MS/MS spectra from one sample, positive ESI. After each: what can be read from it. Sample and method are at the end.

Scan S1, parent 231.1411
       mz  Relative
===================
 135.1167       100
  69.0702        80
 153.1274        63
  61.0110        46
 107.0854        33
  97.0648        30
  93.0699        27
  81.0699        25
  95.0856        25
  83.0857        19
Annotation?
The ion is C12H23O2S+. Elutes at 248 s.
Assigned peaks: 61.0110 = C2H5S+; 69.0702 = C5H9+; 81.0699 = C6H9+; 83.0857 = C6H11+; 93.0699 = C7H9+; 95.0856 = C7H11+; 97.0648 = C6H9O+; 107.0854 = C8H11+; 135.1167 = C10H15+ (loss of C2H8O2S); 153.1274 = C10H17O+ (loss of C2H6OS)

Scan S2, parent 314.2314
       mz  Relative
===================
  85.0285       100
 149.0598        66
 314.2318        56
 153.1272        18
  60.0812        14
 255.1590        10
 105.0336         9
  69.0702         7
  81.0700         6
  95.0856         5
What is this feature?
CAR 10:1, C17H31NO4, [M+H]+; acylcarnitine by its class-specific fragments. Double-bond position and branching are not determined. Elutes at 250 s.
Assigned peaks: 60.0812 = C3H10N+; 69.0702 = C5H9+; 81.0700 = C6H9+; 85.0285 = C4H5O2+; 95.0856 = C7H11+; 105.0336 = C7H5O+; 149.0598 = C9H9O2+; 153.1272 = C10H17O+; 255.1590 = C14H23O4+ (loss of C3H9N); 314.2318 = C17H32NO4+ precursor

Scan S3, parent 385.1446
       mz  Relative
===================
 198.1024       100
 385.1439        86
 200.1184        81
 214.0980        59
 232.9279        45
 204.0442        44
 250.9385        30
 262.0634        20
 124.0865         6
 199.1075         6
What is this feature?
C18H21N6O2S+; most likely C18H20N6O2S as [M+H]+. No structure assigned. Likely class: Benzene and substituted derivatives. Elutes at 250 s.
Ranked candidates for C18H20N6O2S [M+H]+: Cc1cc(C)nc(Nc2ccc(S(=O)(=O)Nc3nc(C)cc(C)n3)cc2)n1 (in silico), p=23%; something else, p=77%
Assigned peaks: 124.0865 = C6H10N3+; 200.1184 = C12H14N3+; 214.0980 = C12H12N3O+; 262.0634 = C10H10N6OS+•; 385.1439 = C18H21N6O2S+ precursor

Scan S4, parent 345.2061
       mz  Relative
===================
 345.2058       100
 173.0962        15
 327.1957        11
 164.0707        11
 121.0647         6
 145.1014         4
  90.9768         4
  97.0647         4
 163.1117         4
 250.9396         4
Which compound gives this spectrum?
The ion is C21H29O4+. Elutes at 253 s.
Ranked candidates for C21H28O4 [M+H]+: 21-hydroxypregn-4-ene-3,11,20-trione, CC12CCC(=O)C=C1CCC1C2C(=O)CC2(C)C(C(=O)CO)CCC12, p=22%; CC(=O)C1CC(O)C2C3CCC4=CC(=O)CCC4(C)C3C(=O)CC12C, p=14%; Deprodone, CC(=O)C1(O)CCC2C3CCC4=CC(=O)C=CC4(C)C3C(O)CC21C, p=10%; 21-Deoxycortisone, CC(=O)C1(O)CCC2C3CCC4=CC(=O)CCC4(C)C3C(=O)CC21C, p=8%; CC(=O)C1CCC2C3CCC4=CC(=O)CCC4(C)C3C(=O)CC12CO, p=4%; something else, p=42%
Assigned peaks: 97.0647 = C6H9O+; 121.0647 = C8H9O+; 145.1014 = C11H13+; 163.1117 = C11H15O+; 173.0962 = C12H13O+; 327.1957 = C21H27O3+ (loss of H2O); 345.2058 = C21H29O4+ precursor

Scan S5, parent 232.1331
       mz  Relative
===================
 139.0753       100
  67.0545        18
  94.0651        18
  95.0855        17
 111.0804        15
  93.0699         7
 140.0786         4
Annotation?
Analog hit: Methfuroxam | Cc1oc(C)c(C(=O)Nc2ccccc2)c1C | [M+H]+ | delta +2.0157 | +H2. 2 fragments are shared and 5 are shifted. So [M+H]+ of C14H17NO2. Probably two more hydrogens (a reduced form); the site is not known. The link is tentative. Elutes at 254 s.
Assigned peaks: 67.0545 = C5H7+; 93.0699 = C7H9+; 94.0651 = C6H8N+; 95.0855 = C7H11+; 111.0804 = C7H11O+; 139.0753 = C8H11O2+ (loss of C6H7N)

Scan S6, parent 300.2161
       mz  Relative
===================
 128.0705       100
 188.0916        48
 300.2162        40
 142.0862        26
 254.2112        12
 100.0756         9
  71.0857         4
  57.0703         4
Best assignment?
C16H30NO4+; most likely C16H29NO4 as [M+H]+. No structure assigned. Likely class: Carboxylic acids and derivatives. Elutes at 255 s.
Ranked candidates for C16H29NO4 [M+H]+: 4-(2-ethylhexoxy)-4-oxo-2-pyrrolidin-1-ylbutanoic acid, CCCCC(CC)COC(=O)CC(C(=O)O)N1CCCC1, p=22%; CCCCC(CC)COC(=O)CCN1CCCC1C(=O)O (in silico), p=8%; something else, p=70%
Assigned peaks: 100.0756 = C5H10NO+; 128.0705 = C6H10NO2+; 142.0862 = C7H12NO2+; 188.0916 = C8H14NO4+; 254.2112 = C15H28NO2+ (loss of CH2O2); 300.2162 = C16H30NO4+ precursor

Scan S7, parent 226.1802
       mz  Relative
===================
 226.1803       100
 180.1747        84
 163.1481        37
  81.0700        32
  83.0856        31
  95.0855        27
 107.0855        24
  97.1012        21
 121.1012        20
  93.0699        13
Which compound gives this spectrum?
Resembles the [M+H-H2O]+ spectrum of FA 13:1;O2 (m/z 227.1642); the precursor differs by +HN -O. (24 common, 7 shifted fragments) That gives C13H24NO2+. Likely change: O replaced by NH (such as acid to amide). The formula is firmer than the structure. Elutes at 259 s.
Assigned peaks: 81.0700 = C6H9+; 83.0856 = C6H11+; 93.0699 = C7H9+; 95.0855 = C7H11+; 97.1012 = C7H13+; 107.0855 = C8H11+; 121.1012 = C9H13+; 163.1481 = C12H19+ (loss of CH5NO2); 180.1747 = C12H22N+ (loss of CH2O2); 226.1803 = C13H24NO2+ precursor

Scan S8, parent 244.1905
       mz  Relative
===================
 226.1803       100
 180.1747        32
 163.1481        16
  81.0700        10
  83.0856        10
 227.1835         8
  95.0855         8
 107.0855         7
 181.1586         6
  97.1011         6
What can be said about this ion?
C13H26NO3+; most likely C13H25NO3 as [M+H]+. No structure assigned. Likely class: Fatty Acyls. Elutes at 259 s.
Ranked candidates for C13H25NO3 [M+H]+: 13-amino-13-oxotridecanoic acid, NC(=O)CCCCCCCCCCCC(=O)O (in silico), p=21%; something else, p=79%
Assigned peaks: 81.0700 = C6H9+; 83.0856 = C6H11+; 95.0855 = C7H11+; 97.1011 = C7H13+; 107.0855 = C8H11+; 163.1481 = C12H19+ (loss of CH7NO3); 180.1747 = C12H22N+ (loss of CH2O2 + H2O); 181.1586 = C12H21O+ (loss of CH5NO2); 226.1803 = C13H24NO2+ (loss of H2O)
